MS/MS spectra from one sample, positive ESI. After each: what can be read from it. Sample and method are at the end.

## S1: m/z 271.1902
81.0701 = 0.11 (C6H9+ (loss of C9H18O4));
85.1013 = 0.23 (C6H13+ (loss of C9H14O4));
95.0855 = 0.17 (C7H11+ (loss of C8H16O4));
97.0648 = 0.15 (C6H9O+ (loss of C9H18O3));
101.0598 = 0.11 (C5H9O2+ (loss of C10H18O2));
111.0441 = 0.09 (C6H7O2+ (loss of C9H20O2));
113.0598 = 0.10 (C6H9O2+ (loss of C9H18O2));
113.0961 = 0.32 (C7H13O+ (loss of C8H14O3));
125.0597 = 0.11 (C7H9O2+ (loss of C8H18O2));
129.0546 = 0.25 (C6H9O3+ (loss of C9H18O));
161.1326 = 0.11 (C12H17+ (loss of C3H10O4));
193.1588 = 0.73 (C13H21O+ (loss of C2H6O3));
221.1538 = 1.00 (C14H21O2+ (loss of CH6O2));
239.1642 = 0.18 (C14H23O3+ (loss of CH4O))
Assignment: Ion C15H27O4+, likely [M+H]+ of C15H26O4; structure open. Observed at 7.2 min.

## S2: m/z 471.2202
83.0492 = 0.02 (C5H7O+);
101.0596 = 0.05 (C5H9O2+);
111.0439 = 0.14 (C6H7O2+);
129.0544 = 0.06 (C6H9O3+);
169.0857 = 0.04 (C9H13O3+);
187.0963 = 0.05 (C9H15O4+);
191.0676 = 0.02 (C9H12NaO3+);
195.0626 = 0.02 (C8H12NaO4+);
227.0889 = 0.44 (C9H16NaO5+);
245.1380 = 0.15 (C12H21O5+);
267.1198 = 0.22 (C12H20NaO5+);
281.0988 = 0.03 (C12H18NaO6+ (loss of C9H18O4));
299.1093 = 0.02;
471.2205 = 1.00 (precursor)
Assignment: Ion C21H36NaO10+, likely [M+Na]+ of C21H36O10; structure open. Observed at 7.2 min.

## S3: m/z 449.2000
83.0495 = 0.30 (C5H7O+);
95.0856 = 0.27 (C7H11+);
101.0597 = 0.41 (C5H9O2+);
107.0856 = 0.22 (C8H11+);
111.0441 = 0.98 (C6H7O2+);
123.0803 = 0.25 (C8H11O+);
129.0546 = 0.61 (C6H9O3+);
169.0860 = 0.38 (C9H13O3+);
187.0968 = 0.92 (C9H15O4+);
245.1384 = 1.00 (C12H21O5+);
373.1868 = 0.27 (C18H29O8+ (loss of C2H4O3));
413.1814 = 0.23 (C20H29O9+ (loss of 2 H2O));
431.2257 = 0.40;
447.3460 = 0.23
Assignment: Ion C20H33O11+, likely [M+H]+ of C20H32O11; structure open. Observed at 7.3 min.
Structure candidates for C20H32O11 [M+H]+, most likely first: CC(O)CC(=O)OC(C)CC(=O)OC(C)CC(=O)OC(C)CC(=O)OC(C)CC(=O)O 0.27; none of these 0.73

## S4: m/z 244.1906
81.0700 = 0.07 (C6H9+ (loss of C7H17NO3));
83.0856 = 0.06 (C6H11+ (loss of C7H15NO3));
93.0699 = 0.03;
95.0855 = 0.06 (C7H11+ (loss of C6H15NO3));
97.1012 = 0.05 (C7H13+ (loss of C6H13NO3));
107.0855 = 0.06 (C8H11+ (loss of C5H15NO3));
121.1011 = 0.05 (C9H13+ (loss of C4H13NO3));
163.1481 = 0.13 (C12H19+ (loss of CH7NO3));
173.1325 = 0.04 (C13H17+ (loss of H9NO3));
180.1747 = 0.28 (C12H22N+ (loss of CH2O2 + H2O));
181.1586 = 0.06 (C12H21O+ (loss of CH5NO2));
198.1851 = 0.05 (C12H24NO+ (loss of CH2O2));
208.1695 = 0.05 (C13H22NO+ (loss of 2 H2O));
226.1802 = 1.00 (C13H24NO2+ (loss of H2O))
Assignment: Ion C13H26NO3+, likely [M+H]+ of C13H25NO3; structure open. Class: Fatty Acyls. Observed at 7.4 min.
Structure candidates for C13H25NO3 [M+H]+, most likely first: 13-amino-13-oxotridecanoic acid, NC(=O)CCCCCCCCCCCC(=O)O (in silico) 0.21; none of these 0.79

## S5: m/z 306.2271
85.1013 = 0.07 (C6H13+);
95.0855 = 0.09 (C7H11+);
99.0804 = 0.08 (C6H11O+);
113.0960 = 0.12 (C7H13O+ (loss of C8H19NO4));
129.0546 = 0.13 (C6H9O3+ (loss of C9H23NO2));
137.0597 = 0.09 (C8H9O2+ (loss of C7H23NO3));
155.1066 = 0.12 (C9H15O2+ (loss of C6H17NO3));
175.1481 = 0.10 (C13H19+ (loss of C2H13NO5));
179.1431 = 0.07 (C12H19O+ (loss of C3H13NO4));
193.1587 = 0.54 (C13H21O+ (loss of C2H11NO4));
221.1537 = 1.00 (C14H21O2+ (loss of CH11NO3));
239.1642 = 0.60 (C14H23O3+ (loss of CH9NO2));
253.1797 = 0.14 (C15H25O3+ (loss of 2 H2O + NH3));
257.1745 = 0.07 (C14H25O4+ (loss of CH7NO))
Assignment: Ion C15H32NO5+, likely [M+NH4]+ of C15H28O5; structure open. Observed at 7.2 min.

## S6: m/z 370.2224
187.1118 = 0.07 (C13H15O+ (loss of C6H17NO5));
205.1223 = 0.10 (C13H17O2+ (loss of C6H15NO4));
215.1068 = 0.05;
229.1798 = 0.20 (C13H25O3+ (loss of C6H7NO3));
233.1172 = 0.12;
251.1277 = 0.10 (C14H19O4+ (loss of C5H13NO2));
289.1794 = 0.05 (C18H25O3+ (loss of CH7NO3));
307.1534 = 0.05 (C17H23O5+ (loss of C2H9NO));
317.1746 = 0.06 (C19H25O4+ (loss of 2 H2O + NH3));
335.1503 = 0.05;
335.1851 = 1.00 (C19H27O5+ (loss of H2O + NH3));
353.1583 = 0.07;
353.1963 = 0.12 (C19H29O6+ (loss of NH3));
370.2216 = 0.06 (precursor)
Assignment: Ion C19H32NO6+, likely [M+NH4]+ of C19H28O6; structure open. Observed at 7.4 min.

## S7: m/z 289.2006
79.0543 = 0.19 (C6H7+);
81.0699 = 0.18 (C6H9+);
95.0854 = 0.24 (C7H11+ (loss of C8H18O5));
97.0646 = 0.17 (C6H9O+ (loss of C9H20O4));
99.0803 = 0.19 (C6H11O+ (loss of C9H18O4));
113.0958 = 0.18 (C7H13O+ (loss of C8H16O4));
119.0853 = 0.16 (C9H11+ (loss of C6H18O5));
129.0544 = 0.23 (C6H9O3+ (loss of C9H20O2));
137.0595 = 0.17 (C8H9O2+ (loss of C7H20O3));
155.1064 = 0.19 (C9H15O2+ (loss of C6H14O3));
175.1479 = 0.21 (C13H19+ (loss of C2H10O5));
193.1583 = 0.99 (C13H21O+ (loss of C2H8O4));
221.1534 = 1.00 (C14H21O2+ (loss of CH8O3));
239.1638 = 0.32 (C14H23O3+ (loss of CH6O2))
Assignment: Ion C15H29O5+, likely [M+H]+ of C15H28O5; structure open. Observed at 7.1 min.

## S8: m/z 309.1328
189.0910 = 0.22 (C12H13O2+ (loss of C4H8O4));
195.1016 = 0.40 (C11H15O3+ (loss of C5H6O3));
197.0808 = 0.57 (C10H13O4+ (loss of C6H8O2));
199.0754 = 0.44 (C13H11O2+ (loss of C3H10O4));
203.1066 = 0.23 (C13H15O2+ (loss of C3H6O4));
217.0862 = 0.46 (C13H13O3+ (loss of C3H8O3));
231.1018 = 1.00 (C14H15O3+ (loss of C2H6O3));
247.0965 = 0.25 (C14H15O4+ (loss of C2H6O2));
259.0965 = 0.45 (C15H15O4+ (loss of CH6O2));
263.1276 = 0.49 (C15H19O4+ (loss of CH2O2));
273.1123 = 0.21 (C16H17O4+ (loss of 2 H2O));
277.1070 = 0.20 (C15H17O5+ (loss of CH4O));
291.1226 = 0.64 (C16H19O5+ (loss of H2O));
309.1326 = 0.27 (precursor)
Assignment: Ion C16H21O6+, likely [M+H]+ of C16H20O6; structure open. Class: Prenol lipids. Observed at 7.3 min.
Structure candidates for C16H20O6 [M+H]+, most likely first: COC1=C(OC)C(=O)C(CCC2(C)CCC(=O)O2)=C(C)C1=O 0.30; COC1=C(OC)C(=O)C(CC=C(C)CCC(=O)O)=C(C)C1=O 0.17; COCC12C(=O)C(OC)=CC(=O)C1CC=C(C)C2CC(=O)O 0.09; C=CCC1=C(C(C)(C)CC(=O)O)C(=O)C(OC)=C(OC)C1=O 0.04; none of these 0.40

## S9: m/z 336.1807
101.0598 = 0.08 (C5H9O2+);
135.0806 = 0.05 (C9H11O+);
199.1118 = 0.09 (C14H15O+ (loss of C4H11NO4));
213.1278 = 0.11 (C15H17O+ (loss of C3H9NO4));
239.1437 = 0.07 (C17H19O+ (loss of CH7NO4));
241.1224 = 0.29 (C16H17O2+ (loss of C2H9NO3));
255.1382 = 0.37 (C17H19O2+ (loss of CH7NO3));
259.0961 = 0.08 (C15H15O4+ (loss of C3H11NO));
259.1328 = 0.17 (C16H19O3+ (loss of C2H7NO2));
273.1484 = 0.09 (C17H21O3+ (loss of CH5NO2));
283.1329 = 0.16 (C18H19O3+ (loss of 2 H2O + NH3));
301.1433 = 1.00 (C18H21O4+ (loss of H2O + NH3));
319.1543 = 0.88 (C18H23O5+ (loss of NH3));
336.1830 = 0.11 (precursor)
Assignment: Ion C18H26NO5+, likely [M+NH4]+ of C18H22O5; structure open. Observed at 7.0 min.

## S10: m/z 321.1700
83.0857 = 0.09 (C6H11+);
87.0442 = 0.16 (C4H7O2+);
89.0598 = 0.38;
99.0441 = 0.26 (C5H7O2+);
101.0962 = 0.34 (C6H13O+);
115.0391 = 0.14 (C5H7O3+);
133.0861 = 0.09;
145.1223 = 0.08 (C8H17O2+ (loss of C10H8O3));
151.0966 = 0.10 (C6H15O4+ (loss of C12H10O));
159.0654 = 1.00 (C7H11O4+ (loss of C11H14O));
189.1485 = 0.21 (C10H21O3+ (loss of C8H4O2));
207.1592 = 0.13;
303.1588 = 0.07 (C18H23O4+ (loss of H2O));
321.1692 = 0.10 (precursor)
Assignment: Ion formula C18H25O5+; adduct and structure open. Observed at 7.1 min.

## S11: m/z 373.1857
83.0493 = 0.15 (C5H7O+);
85.0285 = 0.04;
95.0855 = 0.06 (C7H11+);
101.0598 = 0.24 (C5H9O2+);
107.0438 = 0.05;
107.0856 = 0.06 (C8H11+);
111.0441 = 0.60 (C6H7O2+);
123.0802 = 0.04;
129.0547 = 0.33 (C6H9O3+);
147.0653 = 0.08 (C6H11O4+);
169.0861 = 0.18 (C9H13O3+);
187.0966 = 1.00 (C9H15O4+ (loss of C9H14O4));
227.1276 = 0.11 (C12H19O4+ (loss of C6H10O4));
373.1844 = 0.23 (precursor)
Assignment: Ion formula C18H29O8+; adduct and structure open. Observed at 7.3 min.

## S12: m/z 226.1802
81.0700 = 0.24 (C6H9+ (loss of C7H15NO2));
83.0857 = 0.22 (C6H11+ (loss of C7H13NO2));
93.0699 = 0.11 (C7H9+ (loss of C6H15NO2));
95.0855 = 0.21 (C7H11+ (loss of C6H13NO2));
97.1012 = 0.14 (C7H13+ (loss of C6H11NO2));
107.0855 = 0.18 (C8H11+ (loss of C5H13NO2));
121.1012 = 0.15 (C9H13+ (loss of C4H11NO2));
163.1481 = 0.33 (C12H19+ (loss of CH5NO2));
173.1325 = 0.08 (C13H17+ (loss of 2 H2O + NH3));
180.1747 = 0.74 (C12H22N+ (loss of CH2O2));
181.1587 = 0.11 (C12H21O+ (loss of CH3NO));
198.1852 = 0.10;
208.1694 = 0.08 (C13H22NO+ (loss of H2O));
226.1800 = 1.00 (precursor)
Assignment: Level 3: related to the [M+H-H2O]+ ion of Brassylic acid, O=C(O)CCCCCCCCCCCC(=O)O, with +HN -O (-0.9840 Da). Ion formula C13H24NO2+. Probably O replaced by NH (such as acid to amide); the site is not known. The formula is firmer than the structure. Observed at 7.4 min.

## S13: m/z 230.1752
85.0649 = 0.02;
88.1121 = 0.07 (C5H14N+ (loss of C7H10O3));
97.1012 = 0.01;
107.0855 = 0.08 (C8H11+ (loss of C4H13NO3));
111.0441 = 0.03;
114.0913 = 0.02;
115.0753 = 0.01;
125.0961 = 0.07 (C8H13O+ (loss of C4H11NO2));
129.0546 = 0.01;
135.0804 = 0.06 (C9H11O+ (loss of C3H13NO2));
153.0910 = 0.10 (C9H13O2+ (loss of C3H11NO));
170.1539 = 0.46 (C10H20NO+ (loss of C2H4O2));
180.1382 = 0.03;
198.1488 = 1.00 (C11H20NO2+ (loss of CH4O))
Assignment: Ion C12H24NO3+, likely [M+H]+ of C12H23NO3; structure open. Observed at 7.1 min.

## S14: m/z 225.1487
95.0855 = 0.05 (C7H11+ (loss of C6H10O3));
105.0699 = 0.09 (C8H9+ (loss of C5H12O3));
107.0855 = 0.09 (C8H11+ (loss of C5H10O3));
109.1012 = 0.17 (C8H13+ (loss of C5H8O3));
119.0856 = 0.07 (C9H11+ (loss of C4H10O3));
121.1012 = 0.07 (C9H13+ (loss of C4H8O3));
123.0805 = 0.12 (C8H11O+ (loss of C5H10O2));
137.0961 = 0.07 (C9H13O+ (loss of C4H8O2));
147.0806 = 0.06 (C10H11O+ (loss of C3H10O2));
147.1169 = 0.08 (C11H15+ (loss of C2H6O3));
149.0962 = 0.05 (C10H13O+ (loss of C3H8O2));
165.0911 = 1.00 (C10H13O2+ (loss of C3H8O));
207.1378 = 0.09 (C13H19O2+ (loss of H2O));
225.1485 = 0.07 (precursor)
Assignment: Ion C13H21O3+, likely [M+H]+ of C13H20O3; structure open. Observed at 7.1 min.

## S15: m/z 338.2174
83.0857 = 0.07 (C6H11+);
87.0441 = 0.10 (C4H7O2+);
89.0598 = 0.28 (C4H9O2+);
99.0441 = 0.17 (C5H7O2+);
101.0961 = 0.31 (C6H13O+);
115.0390 = 0.08 (C5H7O3+);
133.0861 = 0.08 (C6H13O3+);
145.1224 = 0.08 (C8H17O2+ (loss of C7H15NO5));
151.0966 = 0.10 (C6H15O4+ (loss of C9H17NO3));
159.0654 = 1.00 (C7H11O4+ (loss of C8H21NO3));
189.1486 = 0.45 (C10H21O3+ (loss of C5H11NO4));
207.1591 = 0.23 (C10H23O4+ (loss of C5H9NO3));
303.1587 = 0.07;
321.1654 = 0.10
Assignment: Ion C15H32NO7+, likely [M+NH4]+ of C15H28O7; structure open. Observed at 7.1 min.
Structure candidates for C15H28O7 [M+NH4]+, most likely first: CCCCOCCOCCOCCOC(=O)CCCC(=O)O (in silico) 0.07; CCCCOCCOCCOCCOC(=O)C(C)OC(C)=O (in silico) 0.04; none of these 0.89

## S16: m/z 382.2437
89.0598 = 0.57 (C4H9O2+);
99.0441 = 0.47 (C5H7O2+);
101.0598 = 0.23 (C5H9O2+);
101.0961 = 0.13 (C6H13O+);
145.1224 = 0.41 (C8H17O2+);
159.0654 = 1.00 (C7H11O4+);
189.1486 = 0.13 (C10H21O3+ (loss of C7H15NO5));
203.0914 = 0.28 (C9H15O5+ (loss of C8H21NO3));
251.1856 = 0.15 (C12H27O5+ (loss of C5H9NO3));
292.1987 = 0.23;
329.1746 = 0.14;
347.1869 = 0.12;
347.2074 = 0.19 (C17H31O7+ (loss of H2O + NH3));
365.1587 = 0.17
Assignment: Ion C17H36NO8+, likely [M+NH4]+ of C17H32O8; structure open. Class: Carboxylic acids and derivatives. Observed at 7.2 min.
Structure candidates for C17H32O8 [M+NH4]+, most likely first: CCCCOCCOCCOCCOCCOC(=O)CCCC(=O)O (in silico) 0.16; none of these 0.84

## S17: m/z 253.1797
105.0698 = 0.18 (C8H9+ (loss of C7H16O3));
119.0855 = 0.33 (C9H11+ (loss of C6H14O3));
133.1011 = 0.31 (C10H13+ (loss of C5H12O3));
143.0855 = 0.24;
147.1167 = 0.28 (C11H15+ (loss of C4H10O3));
157.1012 = 0.36 (C12H13+ (loss of C3H12O3));
159.1168 = 1.00 (C12H15+ (loss of C3H10O3));
161.0960 = 0.20;
173.1325 = 0.81 (C13H17+ (loss of C2H8O3));
187.1481 = 0.18 (C14H19+ (loss of CH6O3));
199.1480 = 0.49 (C15H19+ (loss of 3 H2O));
217.1587 = 0.41 (C15H21O+ (loss of 2 H2O));
235.1692 = 0.25 (C15H23O2+ (loss of H2O));
253.1785 = 0.20 (precursor)
Assignment: Ion C15H25O3+, likely [M+H]+ of C15H24O3; structure open. Observed at 7.4 min.

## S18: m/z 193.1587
79.0545 = 1.00 (C6H7+ (loss of C7H14O));
81.0701 = 0.08 (C6H9+ (loss of C7H12O));
91.0543 = 0.10 (C7H7+ (loss of C6H14O));
93.0700 = 0.06 (C7H9+ (loss of C6H12O));
95.0856 = 0.10 (C7H11+ (loss of C6H10O));
99.0805 = 0.16 (C6H11O+ (loss of C7H10));
105.0699 = 0.15 (C8H9+ (loss of C5H12O));
109.1012 = 0.09 (C8H13+ (loss of C5H8O));
119.0856 = 0.19 (C9H11+ (loss of C4H10O));
123.0805 = 0.09 (C8H11O+ (loss of C5H10));
133.1012 = 0.14 (C10H13+ (loss of C3H8O));
147.1168 = 0.07 (C11H15+ (loss of C2H6O));
175.1482 = 0.30 (C13H19+ (loss of H2O));
193.1589 = 0.76 (precursor)
Assignment: Ion formula C13H21O+; adduct and structure open. Observed at 7.2 min.

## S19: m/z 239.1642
95.0855 = 0.26 (C7H11+ (loss of C7H12O3));
97.0648 = 0.33 (C6H9O+ (loss of C8H14O2));
99.0804 = 0.17 (C6H11O+ (loss of C8H12O2));
105.0335 = 0.44 (C7H5O+ (loss of C7H18O2));
113.0596 = 0.23 (C6H9O2+ (loss of C8H14O));
119.0855 = 0.20 (C9H11+ (loss of C5H12O3));
125.0597 = 0.16 (C7H9O2+ (loss of C7H14O));
137.0960 = 0.25 (C9H13O+ (loss of C5H10O2));
155.1066 = 0.27 (C9H15O2+ (loss of C5H8O));
163.0753 = 0.36;
175.1481 = 0.16 (C13H19+ (loss of CH2O2 + H2O));
193.1586 = 1.00 (C13H21O+ (loss of CH2O2));
221.1536 = 0.76 (C14H21O2+ (loss of H2O));
239.1640 = 0.51 (precursor)
Assignment: Ion formula C14H23O3+; adduct and structure open. Observed at 7.1 min.

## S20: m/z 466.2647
83.0492 = 0.08 (C5H7O+);
95.0855 = 0.04 (C7H11+);
101.0597 = 0.19 (C5H9O2+);
111.0440 = 0.49 (C6H7O2+);
123.0806 = 0.05 (C8H11O+);
129.0546 = 0.26 (C6H9O3+);
147.0651 = 0.09 (C6H11O4+);
169.0860 = 0.22 (C9H13O3+);
187.0965 = 0.66 (C9H15O4+);
227.1275 = 0.14 (C12H19O4+);
245.1382 = 1.00 (C12H21O5+);
373.1864 = 0.28 (C18H29O8+ (loss of C3H11NO2));
413.1951 = 0.05;
431.2282 = 0.52 (C21H35O9+ (loss of H2O + NH3))
Assignment: Ion C21H40NO10+, likely [M+NH4]+ of C21H36O10; structure open. Observed at 7.4 min.

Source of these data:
Source given for the study: environmental samples
Mass spectrometer: Q Exactive
Setting: coral reef, Moorea
Extract: solid-phase extraction (PPL)
Material: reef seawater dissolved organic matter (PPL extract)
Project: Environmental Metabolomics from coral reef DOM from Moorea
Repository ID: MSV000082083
